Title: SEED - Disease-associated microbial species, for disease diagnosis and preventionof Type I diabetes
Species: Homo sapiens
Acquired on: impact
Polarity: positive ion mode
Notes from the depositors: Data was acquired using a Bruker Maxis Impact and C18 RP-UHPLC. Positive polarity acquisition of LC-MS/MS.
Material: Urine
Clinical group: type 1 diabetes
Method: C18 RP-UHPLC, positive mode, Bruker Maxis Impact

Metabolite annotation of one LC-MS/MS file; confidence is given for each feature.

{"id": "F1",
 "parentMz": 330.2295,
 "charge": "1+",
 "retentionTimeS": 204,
 "peak_list": [[85.029,100,"C4H5O2+"],[93.071,8,"C7H9+"],[105.033,14,"C7H5O+"],[107.049,35,"C7H7O+"],[109.102,21,"C8H13+"],[122.028,15],[123.117,23,"C9H15+"],[130.051,18,"C5H8NO3+"],[133.102,10,"C10H13+"],[135.118,18,"C10H15+"],[144.103,24,"C7H14NO2+"],[149.061,84,"C9H9O2+"],[151.114,10,"C10H15O+"],[163.987,9],[167.071,23,"C9H11O3+"],[170.061,27],[189.053,9],[246.044,9],[247.086,9],[253.145,12,"C14H21O4+ loss of C3H11NO"],[255.161,16,"C14H23O4+ loss of C3H9NO"],[330.232,35,"C17H32NO5+ (precursor)"]]}
Interpretation: Lipid: CAR 10:1;O (C17H31NO5, [M+H]+).

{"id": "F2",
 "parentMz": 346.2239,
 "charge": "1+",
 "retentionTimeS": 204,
 "peak_list": [[81.070,5,"C6H9+"],[85.029,100,"C4H5O2+"],[86.034,5],[93.071,7,"C7H9+"],[95.086,4,"C7H11+"],[97.063,6],[121.102,24,"C9H13+"],[124.075,4],[139.113,53,"C9H15O+"],[140.116,4],[144.102,21,"C7H14NO2+"],[149.098,12,"C10H13O+"],[157.125,7],[167.105,4],[170.061,5,"C11H8NO+"],[185.120,30,"C10H17O3+"],[203.130,66,"C10H19O4+"],[204.133,6],[241.146,22,"C13H21O4+"],[269.141,13,"C14H21O5+ loss of C3H11NO"],[287.150,20,"C14H23O6+ loss of C3H9N"],[346.224,87,"C17H32NO6+ (precursor)"]]}
Interpretation: [M+H]+ of CAR 10:1;O2, C17H31NO6 (rule-based lipid annotation).

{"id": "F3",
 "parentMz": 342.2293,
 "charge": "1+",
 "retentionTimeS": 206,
 "peak_list": [[81.071,9,"C6H9+"],[85.029,73,"C4H5O2+"],[86.032,5],[93.071,14,"C7H9+"],[95.086,38,"C7H11+"],[97.066,7,"C6H9O+"],[105.067,5],[107.087,12,"C8H11+"],[119.086,9,"C9H11+"],[121.101,30,"C9H13+"],[123.083,16,"C8H11O+"],[135.118,35,"C10H15+"],[136.121,4],[139.113,26,"C9H15O+"],[144.102,35,"C7H14NO2+"],[145.102,30,"C11H13+"],[153.128,18,"C10H17O+"],[163.113,32,"C11H15O+"],[181.123,21,"C11H17O2+"],[185.119,5,"C10H17O3+"],[203.129,7,"C10H19O4+"],[342.229,100,"C18H32NO5+ (precursor)"]]}
Interpretation: Lipid: CAR 11:2;O (C18H31NO5, [M+H]+).

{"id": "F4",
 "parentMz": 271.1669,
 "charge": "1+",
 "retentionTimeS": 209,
 "peak_list": [[83.061,5,"C4H7N2+"],[84.045,46,"C4H6NO+"],[85.029,12,"C4H5O2+"],[97.102,5,"C7H13+"],[101.072,6,"C4H9N2O+"],[125.097,6,"C8H13O+"],[129.067,10,"C5H9N2O2+"],[130.051,100,"C5H8NO3+"],[131.055,5],[142.123,4,"C8H16NO+"],[147.077,14,"C5H11N2O3+"]]}
Interpretation: Ion formula C13H23N2O4+; adduct and structure open. Class: Carboxylic acids and derivatives.

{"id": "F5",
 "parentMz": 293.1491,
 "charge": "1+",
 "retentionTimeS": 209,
 "peak_list": [[103.055,4,"C8H7+"],[120.082,8,"C8H10N+"],[124.039,4],[142.019,4],[151.049,34,"C5H8N2NaO2+"],[152.033,37,"C5H7NNaO3+"],[160.030,7],[169.060,48],[171.045,4],[189.044,4],[193.048,4,"C8H10NaO4+"],[203.028,4],[203.070,4,"C10H12NaO3+ loss of C3H10N2O"],[216.126,3,"C10H18NO4+ loss of C3H4NNa"],[221.046,5],[229.078,4],[233.969,4],[252.014,4],[258.965,18],[276.119,9],[291.123,4],[293.149,100,"C13H22N2NaO4+ (precursor)"]]}
Interpretation: Likely formula C13H22N2O4 ([M+Na]+, ion C13H22N2NaO4+). Class: Carboxylic acids and derivatives.

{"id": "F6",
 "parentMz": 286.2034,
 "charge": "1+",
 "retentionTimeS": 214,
 "peak_list": [[85.029,100,"C4H5O2+"],[97.102,9,"C7H13+"],[125.097,5,"C8H13O+"],[143.107,5,"C8H15O2+"],[144.104,14,"C7H14NO2+"],[197.083,7],[227.129,23,"C12H19O4+ loss of C3H9N"],[286.203,40,"C15H28NO4+ (precursor)"]]}
Interpretation: [M+H]+ of CAR 8:1, C15H27NO4 (rule-based lipid annotation).

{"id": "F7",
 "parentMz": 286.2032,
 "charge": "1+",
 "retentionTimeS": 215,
 "peak_list": [[85.029,100,"C4H5O2+"],[86.032,4],[97.101,9,"C7H13+"],[110.978,3],[125.097,7,"C8H13O+"],[144.103,11,"C7H14NO2+"],[197.082,4],[198.090,3],[227.129,16,"C12H19O4+ loss of C3H9N"],[286.203,32,"C15H28NO4+ (precursor)"]]}
Interpretation: Level 3: CAR 8:1 | C15H27NO4 | [M+H]+.

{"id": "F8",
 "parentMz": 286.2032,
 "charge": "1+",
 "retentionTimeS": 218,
 "peak_list": [[85.029,100,"C4H5O2+"],[86.032,4],[144.103,13,"C7H14NO2+"],[227.129,12,"C12H19O4+ loss of C3H9N"],[286.203,20,"C15H28NO4+ (precursor)"]]}
Interpretation: Ion formula C15H28NO4+; adduct and structure open. Class: Fatty Acyls.
